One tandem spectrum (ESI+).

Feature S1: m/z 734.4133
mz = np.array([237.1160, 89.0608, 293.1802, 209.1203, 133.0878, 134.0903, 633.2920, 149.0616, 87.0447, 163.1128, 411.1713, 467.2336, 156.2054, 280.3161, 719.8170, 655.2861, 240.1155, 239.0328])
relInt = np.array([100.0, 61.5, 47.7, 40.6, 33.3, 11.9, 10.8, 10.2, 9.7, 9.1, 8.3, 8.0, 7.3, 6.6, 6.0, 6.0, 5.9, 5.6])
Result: No confident match or formula. Elutes at 630 s.

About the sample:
Sample origin: Amycolatopsis japonicum
Mass spectrometer: Orbitrap ID-X
Preparation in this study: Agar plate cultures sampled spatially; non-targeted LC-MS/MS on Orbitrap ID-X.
Genotype: EDDS gene deletion mutant
Setting: agar plate
Data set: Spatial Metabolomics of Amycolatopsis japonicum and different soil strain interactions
